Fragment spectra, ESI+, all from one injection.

spec = Spectrum(spectrumId="F1", precursorMz=365.1595, charge="1+", masses=np.array([105.0703, 107.0860, 119.0858, 135.0806, 145.1012, 147.0805, 157.1011, 159.1170, 161.0961, 171.1170, 173.0961, 185.0960, 187.1120, 189.0908, 197.1326, 199.1117, 213.1274, 215.1063, 227.1068, 241.1224, 245.1168, 255.1381, 257.1533, 259.1326, 269.1180, 273.1496, 283.1333, 287.1291, 301.1439, 305.1398, 319.1548, 329.1389, 329.1757, 347.1501, 347.1883, 365.1604]), heights=np.array([0.17, 0.19, 0.22, 0.21, 0.19, 0.18, 0.26, 0.20, 0.18, 0.21, 0.23, 0.18, 0.18, 0.19, 0.19, 0.25, 0.25, 0.21, 0.23, 0.35, 0.18, 0.34, 0.20, 0.28, 0.19, 0.28, 0.32, 0.27, 0.59, 0.21, 0.39, 0.45, 0.22, 0.62, 0.18, 1.00]), ion=["C8H9+", "C8H11+", "C9H11+", "C9H11O+", "C11H13+", "C10H11O+", "C12H13+", "C12H15+", "C11H13O+", "C13H15+", "C12H13O+", "C13H13O+", "C13H15O+", "C12H13O2+", "C15H17+", "C14H15O+", "C15H17O+", "", "C15H15O2+", "C16H17O2+", "", "C17H19O2+", "", "", "C17H17O3+", "C17H21O3+", "C18H19O3+", "C17H19O4+", "C18H21O4+", "C17H21O5+", "C18H23O5+", "C19H21O5+", "", "C19H23O6+", "", "C19H25O7+ precursor"])
Assignment: Composition C19H25O7+; not identified further. Estimated probability 1.00. tR 340 s.

spec = Spectrum(spectrumId="F2", precursorMz=393.1541, charge="1+", masses=np.array([107.0861, 109.0651, 133.1013, 135.0805, 143.0859, 157.1014, 159.1168, 171.1167, 173.0963, 197.1324, 199.1122, 201.0912, 213.1274, 227.1070, 239.1415, 241.1225, 255.1382, 257.1523, 269.1179, 269.1541, 283.1334, 283.1697, 285.1492, 287.1291, 301.1440, 311.1281, 311.1646, 315.1238, 329.1388, 329.1759, 347.1501, 357.1331, 357.1710, 375.1444, 375.1827, 393.1533]), heights=np.array([0.13, 0.13, 0.14, 0.14, 0.13, 0.16, 0.13, 0.15, 0.14, 0.13, 0.12, 0.13, 0.12, 0.16, 0.13, 0.23, 0.17, 0.14, 0.20, 0.13, 0.21, 0.13, 0.13, 0.17, 0.20, 0.18, 0.17, 0.13, 0.35, 0.23, 0.28, 0.18, 0.20, 0.39, 0.24, 1.00]), ion=["C8H11+", "C7H9O+", "C10H13+", "C9H11O+", "C11H11+", "C12H13+", "C12H15+", "C13H15+", "C12H13O+", "C15H17+", "C14H15O+", "C13H13O2+", "C15H17O+", "C15H15O2+", "", "C16H17O2+", "C17H19O2+", "", "C17H17O3+", "C18H21O2+", "C18H19O3+", "", "C18H21O3+", "C17H19O4+", "C18H21O4+", "C19H19O4+", "", "C18H19O5+", "C19H21O5+", "", "C19H23O6+", "", "", "C20H23O7+", "", "C20H25O8+ precursor"])
Assignment: Composition C20H25O8+; not identified further. Estimated probability 1.00. tR 337 s.

spec = Spectrum(spectrumId="F3", precursorMz=398.1806, charge="1+", masses=np.array([119.0857, 157.1015, 171.1167, 173.0961, 185.1325, 213.1278, 215.1065, 229.1223, 243.1380, 247.1331, 255.1383, 257.1172, 271.1331, 273.1488, 275.1281, 285.1124, 285.1488, 289.1436, 299.1282, 299.1645, 303.1231, 303.1589, 317.1386, 317.1751, 321.1338, 327.1226, 327.1596, 331.1178, 335.1487, 345.1332, 345.1704, 349.1277, 363.1438, 363.1818, 381.1544, 381.1924]), heights=np.array([0.14, 0.11, 0.15, 0.12, 0.11, 0.13, 0.17, 0.22, 0.16, 0.13, 0.13, 0.22, 0.28, 0.14, 0.17, 0.16, 0.14, 0.28, 0.31, 0.19, 0.26, 0.11, 0.61, 0.22, 0.15, 0.12, 0.14, 0.14, 0.63, 0.48, 0.30, 0.14, 1.00, 0.36, 0.60, 0.12]), ion=["C9H11+", "C12H13+", "C13H15+", "C12H13O+", "C14H17+", "C15H17O+", "C14H15O2+", "C15H17O2+", "C16H19O2+", "C15H19O3+", "C17H19O2+", "C16H17O3+", "C17H19O3+", "C17H21O3+", "C16H19O4+", "C17H17O4+", "C18H21O3+", "C17H21O4+", "C18H19O4+", "", "C17H19O5+", "", "C18H21O5+", "", "C17H21O6+", "", "", "C18H19O6+", "", "", "", "", "C19H23O7+", "", "C19H25O8+", ""])
Assignment: Likely formula C19H24O8 ([M+NH4]+, ion C19H28NO8+). Estimated probability 0.98. tR 335 s.

spec = Spectrum(spectrumId="F4", precursorMz=442.2071, charge="1+", masses=np.array([107.0860, 123.0807, 163.0756, 177.0907, 227.1071, 229.1229, 241.1229, 255.1382, 273.1130, 283.1333, 287.1280, 297.1485, 301.1076, 301.1436, 315.1232, 315.1597, 319.1543, 325.1434, 329.1390, 333.1332, 343.1546, 347.1496, 361.1275, 361.1649, 365.1614, 371.1475, 375.1460, 379.1379, 379.1765, 389.1209, 389.1603, 393.1604, 407.1308, 407.1706, 425.1391, 425.1885]), heights=np.array([0.26, 0.21, 0.22, 0.21, 0.22, 0.22, 0.23, 0.22, 0.24, 0.34, 0.25, 0.24, 0.22, 0.32, 0.25, 0.31, 0.22, 0.22, 0.42, 0.21, 0.59, 0.39, 0.32, 0.63, 0.28, 0.35, 0.28, 0.32, 0.39, 0.23, 0.69, 0.22, 0.39, 1.00, 0.24, 0.44]), ion=["C8H11+", "C8H11O+", "C10H11O2+", "C11H13O2+", "C15H15O2+", "C15H17O2+", "C16H17O2+", "", "", "C18H19O3+", "", "C19H21O3+", "", "C18H21O4+", "C18H19O5+", "C19H23O4+", "C18H23O5+", "C20H21O4+", "C19H21O5+", "", "C20H23O5+", "C19H23O6+", "", "C20H25O6+", "C19H25O7+", "", "C20H23O7+", "", "C20H27O7+", "", "C21H25O7+", "", "", "C21H27O8+", "", ""])
Assignment: Likely formula C21H28O9 ([M+NH4]+, ion C21H32NO9+). Estimated probability 0.97. tR 340 s.

spec = Spectrum(spectrumId="F5", precursorMz=323.1487, charge="1+", masses=np.array([83.0498, 107.0858, 109.0652, 119.0860, 131.0856, 133.1013, 135.0806, 143.0855, 145.1012, 157.1013, 159.1167, 161.0961, 171.1169, 173.0964, 173.1325, 175.1120, 177.0910, 185.1326, 189.0909, 189.1273, 199.1120, 203.1066, 213.1275, 217.1221, 231.1015, 231.1377, 241.1226, 245.1167, 259.1335, 263.1286, 277.1441, 287.1282, 287.1645, 305.1388, 305.1757, 323.1485]), heights=np.array([0.23, 0.18, 0.16, 0.22, 0.16, 0.18, 0.16, 0.16, 0.20, 0.22, 0.19, 0.22, 0.25, 0.16, 0.15, 0.22, 0.15, 0.16, 0.19, 0.16, 0.23, 0.26, 0.21, 0.36, 0.18, 0.32, 0.20, 0.23, 0.47, 0.18, 0.36, 0.24, 0.19, 0.49, 0.25, 1.00]), ion=["C5H7O+", "C8H11+", "C7H9O+", "C9H11+", "C10H11+", "C10H13+", "C9H11O+", "C11H11+", "C11H13+", "C12H13+", "C12H15+", "C11H13O+", "C13H15+", "C12H13O+", "C13H17+", "C12H15O+", "C11H13O2+", "C14H17+", "C12H13O2+", "C13H17O+", "C14H15O+", "C13H15O2+", "C15H17O+", "C14H17O2+", "C14H15O3+", "C15H19O2+", "C16H17O2+", "", "C16H19O3+", "C15H19O4+", "C16H21O4+", "C17H19O4+", "", "C17H21O5+", "", "C17H23O6+ precursor"])
Assignment: Likely formula C17H22O6 ([M+H]+, ion C17H23O6+). Estimated probability 0.91. tR 339 s.

spec = Spectrum(spectrumId="F6", precursorMz=377.1595, charge="1+", masses=np.array([81.0705, 95.0497, 99.0810, 107.0859, 109.0652, 119.0858, 135.0804, 141.0910, 145.1013, 157.1009, 171.1168, 173.0959, 183.1168, 197.1326, 199.1119, 211.1120, 213.1277, 215.1070, 225.1277, 229.1219, 239.1425, 253.1225, 257.1159, 267.1382, 271.1333, 285.1489, 295.1328, 299.1287, 313.1438, 313.1806, 317.1400, 331.1548, 341.1390, 359.1494, 359.1872, 377.1592]), heights=np.array([0.36, 0.13, 0.16, 0.13, 0.33, 0.13, 0.15, 0.47, 0.12, 0.15, 0.16, 0.17, 0.13, 0.12, 0.13, 0.15, 0.12, 0.12, 0.17, 0.13, 0.14, 0.14, 0.13, 0.19, 0.20, 0.22, 0.14, 0.16, 0.28, 0.12, 0.16, 0.30, 0.23, 0.37, 0.14, 1.00]), ion=["C6H9+", "C6H7O+", "C6H11O+", "C8H11+", "C7H9O+", "C9H11+", "C9H11O+", "C8H13O2+", "C11H13+", "C12H13+", "C13H15+", "C12H13O+", "C14H15+", "C15H17+", "C14H15O+", "C15H15O+", "C15H17O+", "C14H15O2+", "C16H17O+", "", "", "C17H17O2+", "", "C18H19O2+", "C17H19O3+", "C18H21O3+", "C19H19O3+", "C18H19O4+", "C19H21O4+", "", "C18H21O5+", "C19H23O5+", "C20H21O5+", "C20H23O6+", "", "C20H25O7+ precursor"])
Assignment: Composition C20H25O7+; not identified further. Estimated probability 1.00. tR 336 s.

spec = Spectrum(spectrumId="F7", precursorMz=335.1490, charge="1+", masses=np.array([81.0706, 105.0703, 107.0861, 109.0652, 119.0857, 143.0856, 145.1013, 147.0806, 157.1013, 159.1169, 164.0706, 171.1168, 173.0961, 183.1170, 185.0966, 185.1326, 187.1120, 189.0908, 197.1326, 201.1274, 211.1123, 215.1064, 225.1275, 229.1230, 243.1379, 253.1227, 257.1163, 271.1333, 271.1693, 275.1288, 289.1441, 299.1286, 299.1648, 317.1396, 317.1764, 335.1489]), heights=np.array([0.13, 0.12, 0.11, 0.12, 0.13, 0.10, 0.15, 0.14, 0.16, 0.15, 0.28, 0.13, 0.15, 0.12, 0.10, 0.13, 0.15, 0.11, 0.10, 0.14, 0.14, 0.15, 0.15, 0.21, 0.23, 0.13, 0.16, 0.28, 0.13, 0.14, 0.29, 0.18, 0.15, 0.36, 0.18, 1.00]), ion=["C6H9+", "C8H9+", "C8H11+", "C7H9O+", "C9H11+", "C11H11+", "C11H13+", "C10H11O+", "C12H13+", "C12H15+", "", "C13H15+", "C12H13O+", "C14H15+", "C13H13O+", "C14H17+", "C13H15O+", "C12H13O2+", "C15H17+", "C14H17O+", "C15H15O+", "C14H15O2+", "C16H17O+", "C15H17O2+", "C16H19O2+", "C17H17O2+", "", "C17H19O3+", "", "C16H19O4+", "C17H21O4+", "C18H19O4+", "", "C18H21O5+", "", "C18H23O6+ precursor"])
Assignment: Composition C18H23O6+; not identified further. Estimated probability 1.00. tR 339 s.

spec = Spectrum(spectrumId="F8", precursorMz=183.1016, charge="1+", masses=np.array([79.0549, 81.0705, 83.0498, 85.0289, 85.0654, 91.0546, 93.0704, 95.0496, 95.0860, 97.0653, 99.0444, 100.0761, 105.0703, 107.0860, 109.0651, 109.1015, 113.9640, 119.0858, 121.1013, 123.0446, 123.0806, 123.1166, 131.9744, 133.0648, 137.0597, 137.0961, 139.1118, 141.0910, 147.0805, 147.1168, 151.0399, 151.0754, 156.1383, 165.0910, 165.1274, 183.1017]), heights=np.array([0.07, 0.08, 0.01, 0.02, 0.01, 0.03, 0.05, 0.05, 0.29, 0.02, 0.03, 0.03, 0.22, 0.03, 0.11, 0.07, 0.07, 0.08, 0.03, 0.03, 1.00, 0.02, 0.02, 0.05, 0.02, 0.12, 0.02, 0.05, 0.02, 0.02, 0.02, 0.49, 0.02, 0.11, 0.03, 0.16]), ion=["C6H7+", "C6H9+", "", "", "", "", "C7H9+", "C6H7O+", "C7H11+", "", "", "", "C8H9+", "", "C7H9O+", "C8H13+", "", "C9H11+", "", "", "C8H11O+", "", "", "C9H9O+", "", "C9H13O+", "", "C8H13O2+", "", "", "", "C9H11O2+", "", "C10H13O2+", "", "C10H15O3+ precursor"])
Assignment: Composition C10H15O3+; not identified further. Estimated probability 0.98. tR 345 s.

spec = Spectrum(spectrumId="F9", precursorMz=386.1807, charge="1+", masses=np.array([119.0857, 145.1011, 159.1170, 161.0961, 187.1116, 199.1120, 201.1281, 203.1068, 217.1226, 227.1071, 231.1019, 231.1375, 243.1376, 245.1174, 259.1333, 261.1483, 263.1283, 273.1125, 277.1437, 287.1282, 287.1641, 291.1230, 305.1385, 305.1746, 309.1335, 311.2201, 315.1228, 315.1595, 319.1180, 323.1488, 333.1332, 333.1700, 337.1281, 351.1439, 351.1807, 369.1535]), heights=np.array([0.12, 0.11, 0.12, 0.12, 0.12, 0.12, 0.11, 0.15, 0.18, 0.16, 0.15, 0.16, 0.12, 0.24, 0.28, 0.12, 0.17, 0.26, 0.22, 0.33, 0.16, 0.28, 0.62, 0.15, 0.18, 0.13, 0.15, 0.14, 0.22, 0.48, 0.50, 0.27, 0.19, 1.00, 0.22, 0.48]), ion=["C9H11+", "C11H13+", "C12H15+", "C11H13O+", "C13H15O+", "C14H15O+", "C14H17O+", "C13H15O2+", "C14H17O2+", "C15H15O2+", "", "", "", "C15H17O3+", "C16H19O3+", "", "C15H19O4+", "C16H17O4+", "C16H21O4+", "C17H19O4+", "", "C16H19O5+", "C17H21O5+", "", "C16H21O6+", "", "C18H19O5+", "", "C17H19O6+", "C17H23O6+", "C18H21O6+", "", "", "C18H23O7+", "", ""])
Assignment: Likely formula C18H24O8 ([M+NH4]+, ion C18H28NO8+). Estimated probability 0.98. tR 335 s.

spec = Spectrum(spectrumId="F10", precursorMz=395.1701, charge="1+", masses=np.array([107.0859, 109.0652, 119.0858, 123.0807, 145.1013, 147.0806, 157.1012, 161.0961, 171.1169, 173.0965, 185.0966, 187.1122, 199.1118, 201.1126, 203.1065, 211.1121, 215.1068, 225.1275, 229.1218, 243.1380, 253.1228, 257.1177, 257.1529, 271.1334, 285.1490, 299.1286, 303.1599, 313.1440, 317.1392, 331.1545, 341.1384, 349.1655, 359.1493, 377.1591, 378.1577, 395.1696]), heights=np.array([0.25, 0.22, 0.22, 0.20, 0.20, 0.22, 0.24, 0.20, 0.22, 0.25, 0.25, 0.20, 0.20, 1.00, 0.21, 0.22, 0.23, 0.25, 0.28, 0.28, 0.22, 0.21, 0.20, 0.34, 0.37, 0.25, 0.23, 0.42, 0.30, 0.60, 0.20, 0.32, 0.47, 0.57, 0.20, 0.76]), ion=["C8H11+", "C7H9O+", "C9H11+", "C8H11O+", "C11H13+", "C10H11O+", "C12H13+", "C11H13O+", "C13H15+", "C12H13O+", "C13H13O+", "C13H15O+", "C14H15O+", "C10H17O4+", "C13H15O2+", "C15H15O+", "C14H15O2+", "C16H17O+", "", "C16H19O2+", "C17H17O2+", "C16H17O3+", "", "C17H19O3+", "C18H21O3+", "C18H19O4+", "C18H23O4+", "C19H21O4+", "C18H21O5+", "C19H23O5+", "C20H21O5+", "C19H25O6+", "C20H23O6+", "", "", "C20H27O8+ precursor"])
Assignment: Likely formula C20H26O8 ([M+H]+, ion C20H27O8+). Estimated probability 0.95. tR 341 s.

spec = Spectrum(spectrumId="F11", precursorMz=377.1590, charge="1+", masses=np.array([81.0705, 93.0704, 95.0860, 105.0703, 107.0858, 109.0651, 119.0859, 131.0856, 145.1012, 157.1015, 159.1161, 171.1167, 183.1168, 197.1328, 211.1114, 215.1065, 225.1273, 229.1221, 243.1383, 253.1222, 267.1383, 269.1539, 271.1334, 285.1491, 295.1332, 299.1288, 313.1437, 313.1800, 317.1397, 331.1544, 341.1384, 341.1757, 345.2244, 359.1496, 359.1877, 377.1614]), heights=np.array([0.11, 0.13, 0.11, 0.10, 0.13, 0.12, 0.11, 0.14, 0.12, 0.15, 0.12, 0.10, 0.14, 0.11, 0.11, 0.13, 0.16, 0.12, 0.11, 0.14, 0.16, 0.13, 0.18, 0.20, 0.15, 0.14, 0.33, 0.11, 0.11, 0.27, 0.19, 0.11, 0.11, 0.38, 0.14, 1.00]), ion=["C6H9+", "C7H9+", "C7H11+", "C8H9+", "C8H11+", "C7H9O+", "C9H11+", "C10H11+", "C11H13+", "C12H13+", "", "C13H15+", "C14H15+", "C15H17+", "C15H15O+", "C14H15O2+", "C16H17O+", "C15H17O2+", "C16H19O2+", "C17H17O2+", "C18H19O2+", "C18H21O2+", "C17H19O3+", "C18H21O3+", "C19H19O3+", "C18H19O4+", "C19H21O4+", "", "C18H21O5+", "C19H23O5+", "C20H21O5+", "", "", "C20H23O6+", "", "C20H25O7+ precursor"])
Assignment: Composition C20H25O7+; not identified further. Estimated probability 1.00. tR 343 s.

spec = Spectrum(spectrumId="F12", precursorMz=349.1646, charge="1+", masses=np.array([105.0703, 107.0860, 109.0651, 119.0858, 123.0807, 143.0857, 145.1013, 157.1012, 159.1167, 169.1007, 171.1169, 173.0963, 183.1169, 187.1120, 197.1324, 199.1120, 201.0911, 211.1120, 215.1066, 225.1271, 229.1220, 239.1434, 243.1378, 257.1181, 257.1538, 267.1383, 271.1335, 285.1135, 285.1490, 289.1449, 303.1238, 303.1597, 313.1439, 331.1175, 331.1550, 349.1657]), heights=np.array([0.18, 0.20, 0.17, 0.19, 0.17, 0.22, 0.20, 0.22, 0.18, 0.17, 0.25, 0.23, 0.23, 0.19, 0.19, 0.18, 0.20, 0.20, 0.19, 0.23, 0.24, 0.18, 0.32, 0.21, 0.34, 0.24, 0.24, 0.22, 0.51, 0.18, 0.24, 0.40, 0.36, 0.28, 0.60, 1.00]), ion=["C8H9+", "C8H11+", "C7H9O+", "C9H11+", "C8H11O+", "C11H11+", "C11H13+", "C12H13+", "C12H15+", "C13H13+", "C13H15+", "C12H13O+", "C14H15+", "C13H15O+", "C15H17+", "C14H15O+", "C13H13O2+", "C15H15O+", "C14H15O2+", "C16H17O+", "C15H17O2+", "C17H19O+", "C16H19O2+", "C16H17O3+", "C17H21O2+", "C18H19O2+", "C17H19O3+", "C17H17O4+", "C18H21O3+", "C17H21O4+", "C17H19O5+", "C18H23O4+", "C19H21O4+", "", "C19H23O5+", "C19H25O6+ precursor"])
Assignment: Composition C19H25O6+; not identified further. Estimated probability 1.00. tR 339 s.

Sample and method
Source given for the study: environmental samples
Instrument: Q Exactive
Sample metadata: treatment: xenobiotic mix spike; storage ph: 2; material: seawater extracted on PPL resin; setting: coastal seawater pier; dose: 10 ng; time: 20 h
Data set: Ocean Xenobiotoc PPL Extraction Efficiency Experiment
